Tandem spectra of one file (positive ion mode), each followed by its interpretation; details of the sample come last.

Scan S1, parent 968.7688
91.054,1000(C7H7+)  131.085,843(C10H11+)  117.070,614(C9H9+)  105.070,611(C8H9+)  95.085,602(C7H11+)  119.085,591(C9H11+)  93.069,507(C7H9+)  145.101,507(C11H13+)  129.070,374(C10H9+)  133.101,361(C10H13+)  159.117,338(C12H15+)  143.085,320(C11H11+)  109.101,301(C8H13+)  107.085,291(C8H11+)
Annotation: Lipid TG 60:12 (C63H98O6, [M+NH4]+), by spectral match. Only the total of carbons and double bonds is known. Eluted at 69.0 min.

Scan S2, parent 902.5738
287.057,1000  817.764,239  470.439,201  456.359,197(C26H51NO3P+)  469.411,180  455.510,129  647.267,95  639.883,71  885.739,35  741.590,35  603.703,33  437.401,33  717.802,29  268.981,22
Annotation: The ion is C47H85NO13P+. This ion alone may not settle the call. Eluted at 44.7 min.

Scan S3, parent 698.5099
335.257,1000(C21H35O3+)  364.260,271(C18H39NO4P+)  129.054,164(C6H9O3+)  266.284,152(C18H36N+)  243.210,139(C18H27+)  177.164,98(C13H21+)  95.085,81(C7H11+)  121.101,76(C9H13+)  93.069,63(C7H9+)  107.085,61(C8H11+)  135.117,58(C10H15+)  309.242,46(C19H33O3+)  131.085,45(C10H11+)  159.117,44(C12H15+)
Annotation: The ion is C39H73NO7P+. Class: Glycerophospholipids. Eluted at 54.5 min.

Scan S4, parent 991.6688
496.339,1000(C24H51NO7P+)  184.073,881(C5H15NO4P+)  104.107,522(C5H14NO+)  478.329,183(C24H49NO6P+)  258.110,29  313.273,21
Annotation: The ion is C48H101N2O14P2+. Class: Glycerophospholipids. Eluted at 18.8 min.

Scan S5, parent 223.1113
223.112,1000(C16H15O+ precursor)  145.065,402(C10H9O+ (loss of C6H6))  205.101,235(C16H13+ (loss of H2O))  105.033,219(C7H5O+ (loss of C9H10))  117.070,51(C9H9+ (loss of C7H6O))  91.054,18(C7H7+ (loss of C9H8O))  207.033,16  204.093,12  195.117,10  203.086,10
Annotation: Likely formula C16H14O ([M+H]+, ion C16H15O+). Eluted at 10.0 min.
Ranked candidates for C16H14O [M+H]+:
Dypnone, CC(=CC(=O)c1ccccc1)c1ccccc1 (27%)
2-methyl-1,3-diphenylprop-2-en-1-one, CC(=Cc1ccccc1)C(=O)c1ccccc1 (4%)
something else (69%)

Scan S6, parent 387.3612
387.363,1000(C27H47O+ precursor)  95.085,363(C7H11+)  109.101,362(C8H13+)  149.132,280(C11H17+)  287.273,266(C21H35+ (loss of C6H12O))  121.101,245(C9H13+)  135.117,229(C10H15+)  175.148,213(C13H19+)  123.117,206(C9H15+)  147.117,202(C11H15+)  161.132,191(C12H17+)  107.085,174(C8H11+)  163.148,173(C12H19+)  219.210,163(C16H27+ (loss of C11H20O))
Annotation: The ion is C27H47O+. Eluted at 35.3 min.

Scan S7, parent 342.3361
311.294,1000(C20H39O2+ (loss of CH5N))  342.337,862(C21H44NO2+ precursor)  324.362,127  270.313,46  104.938,24  268.216,24  157.897,21  121.956,21
Annotation: The ion is C21H44NO2+. Class: Fatty Acyls. Eluted at 34.7 min.

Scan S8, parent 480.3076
339.289,1000(C21H39O3+ (loss of C2H8NO4P))  104.107,141  308.294,70(C20H38NO+ (loss of C3H9O6P))  240.099,66(C8H19NO5P+)  184.073,50  181.026,42(C5H10O5P+)  155.010,39  265.252,32  216.063,21
Annotation: lysophosphatidylethanolamine; LPE 18:1; C23H46NO7P; [M+H]+. Eluted at 20.5 min.

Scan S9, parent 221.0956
221.096,1000(C16H13O+ precursor)  193.101,120(C15H13+ (loss of CO))  143.049,60(C10H7O+ (loss of C6H6))  115.054,39(C9H7+ (loss of C7H6O))  105.033,38(C7H5O+ (loss of C9H8))  203.085,29(C16H11+ (loss of H2O))  165.090,16  203.179,13  203.144,12  165.054,10  178.078,8  118.983,8  135.081,7  161.030,7
Annotation: The ion is C16H13O+. Eluted at 9.7 min.

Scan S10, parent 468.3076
184.073,1000(C5H15NO4P+)  104.107,440(C5H14NO+)  468.308,260(C22H47NO7P+ precursor)  450.298,116(C22H45NO6P+ (loss of H2O))  285.242,37  258.110,25
Annotation: Level 3: LPC 14:0 | C22H46NO7P | [M+H]+. The spectrum gives chain length, not branching or attachment site. Eluted at 14.1 min.

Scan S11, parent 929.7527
929.756,1000(C59H102NaO6+ precursor)  647.500,167  625.518,104  673.516,81(C43H70NaO4+)  577.518,56  599.500,53(C37H68NaO4+)  651.534,39  603.534,34(C39H71O4+)  353.245,18(C22H34NaO2+)  265.252,14(C18H33O+)  95.085,13(C7H11+)  339.288,13(C21H39O3+)  645.485,11(C41H66NaO4+)  109.101,9(C8H13+)
Annotation: Ion formula probably C59H102NaO6+. Eluted at 70.5 min.

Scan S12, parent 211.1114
91.054,1000(C7H7+ (loss of C8H8O))  211.112,393(C15H15O+ precursor)  105.070,105(C8H9+ (loss of C7H6O))  193.101,69(C15H13+ (loss of H2O))  109.101,42  165.164,38  141.091,34  123.080,29  123.116,24  95.085,23  127.075,20
Annotation: Likely formula C15H14O ([M+H]+, ion C15H15O+). Class: Linear 1,3-diarylpropanoids. Eluted at 10.3 min.

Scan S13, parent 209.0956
209.096,1000(C15H13O+ precursor)  131.049,281(C9H7O+ (loss of C6H6))  153.091,44  105.033,43(C7H5O+ (loss of C8H8))  191.085,42(C15H11+ (loss of H2O))  167.107,24  181.101,21(C14H13+ (loss of CO))  103.054,18(C8H7+ (loss of C7H6O))  123.117,15  163.148,14  191.143,11  165.164,10  109.101,10  135.117,6
Annotation: Likely formula C15H12O ([M+H]+, ion C15H13O+). Class: Linear 1,3-diarylpropanoids. Eluted at 9.0 min.
Ranked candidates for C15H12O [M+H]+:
Chalcone, O=C(C=Cc1ccccc1)c1ccccc1 (48%)
something else (52%)

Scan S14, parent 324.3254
324.326,1000(C21H42NO+ precursor)  289.289,215(C21H37+ (loss of H2O + NH3))  307.299,210(C21H39O+ (loss of NH3))  97.101,93(C7H13+)  135.117,73(C10H15+ (loss of C11H27NO))  111.117,69(C8H15+)  114.091,65(C6H12NO+)  149.132,63(C11H17+ (loss of C10H25NO))  109.101,61(C8H13+)  95.085,61(C7H11+)  128.107,59(C7H14NO+ (loss of C14H28))  142.123,48(C8H16NO+ (loss of C13H26))  121.101,47(C9H13+)  123.117,39(C9H15+)
Annotation: The ion is C21H42NO+. Eluted at 34.7 min.

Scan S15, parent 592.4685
104.107,1000(C5H14NO+)  592.469,596(C32H67NO6P+ precursor)  184.073,212(C5H15NO4P+)  531.318,64  125.000,38  167.980,21
Annotation: [M+H]+ of LPC O-24:1, C32H66NO6P. Eluted at 41.7 min.

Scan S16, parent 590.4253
247.205,1000(C17H27O+)  133.086,999  291.231,870(C19H31O2+)  121.065,698(C8H9O+)  165.091,428(C10H13O2+)  147.080,304(C10H11O+)  503.211,271  531.249,241  104.107,209  149.096,143(C10H13O+)  177.112,134  146.981,100  163.111,81(C11H15O+)  198.974,78
Annotation: The ion is C31H60NO9+. Eluted at 16.3 min.

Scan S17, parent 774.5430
184.073,1000(C5H15NO4P+)  198.089,980(C6H17NO4P+)  385.273,366(C25H37O3+)  185.077,163  390.276,92(C20H41NO4P+)  292.300,73(C20H38N+)  186.078,57  139.015,47(C3H8O4P+)  131.085,33  105.070,28  119.086,28  93.070,27  125.000,25  133.101,23
Annotation: The ion is C45H77NO7P+. Eluted at 55.5 min.

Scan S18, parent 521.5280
95.085,1000(C7H11+)  467.482,687(C31H63O2+ (loss of C4H6))  521.532,677(C35H69O2+ precursor)  109.101,665(C8H13+)  97.101,642(C7H13+)  111.117,389(C8H15+)  123.117,366(C9H15+)  135.117,270(C10H15+)  121.101,201(C9H13+)  163.148,198(C12H19+)  149.132,195(C11H17+)  139.112,189(C9H15O+)  137.133,163(C10H17+)  103.075,147(C5H11O2+)
Annotation: Ion formula probably C35H69O2+. This ion alone may not settle the call. Eluted at 66.7 min.

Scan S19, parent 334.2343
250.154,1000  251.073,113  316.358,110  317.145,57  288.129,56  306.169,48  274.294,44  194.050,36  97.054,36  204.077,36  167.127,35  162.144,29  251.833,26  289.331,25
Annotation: The ion is C18H33NNaO3+. This ion alone may not settle the call. Eluted at 7.9 min.

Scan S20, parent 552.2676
411.249,1000(C24H36NaO4+ (loss of C2H8NO4P))  164.008,674(C2H8NNaO4P+)  120.966,558  463.222,448(C23H37NaO6P+ (loss of C3H7NO2))  509.225,400(C24H39NaO8P+ (loss of C2H5N))  389.266,168(C22H38NaO4+ (loss of C4H6NO4P))  103.039,115(C4H7O3+)  222.997,58(C4H9NaO7P+)  493.274,38  145.997,30  157.049,25  269.226,25  176.992,23  203.179,23
Annotation: Likely formula C26H44NO8P ([M+Na]+, ion C26H44NNaO8P+). Class: Glycerophospholipids. Eluted at 17.4 min.
Ranked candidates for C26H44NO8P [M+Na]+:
CCCCCC=CCC=CCC=CCC=CCCCC(=O)OC(COC=O)COP(=O)(O)OCCN (in silico) (14%)
CCCCCC=CCC=CCC=CCC=CCCCC(=O)OCC(COP(=O)(O)OCCN)OC=O (in silico) (6%)
something else (80%)

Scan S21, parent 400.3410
341.342,1000(C22H45O2+ (loss of CHNO2))  297.312,161  239.218,153  85.070,80  382.423,55  342.388,44  300.298,37  340.339,26  383.401,22
Annotation: The ion is C23H46NO4+. Eluted at 18.5 min.

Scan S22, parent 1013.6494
459.247,1000  104.107,488(C5H14NO+)  518.321,456(C24H50NNaO7P+)  146.982,32
Annotation: The ion is C48H100N2NaO14P2+. Eluted at 18.9 min.

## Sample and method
Organism or sample type: Homo sapiens
Mass spectrometer: LTQ Orbitrap Velos
Time: 3 hours
Material: Calu-3 2B4 cells
Treatment: MERS-CoV delta35 mutant infection
Method: lipidomics, positive mode
Study: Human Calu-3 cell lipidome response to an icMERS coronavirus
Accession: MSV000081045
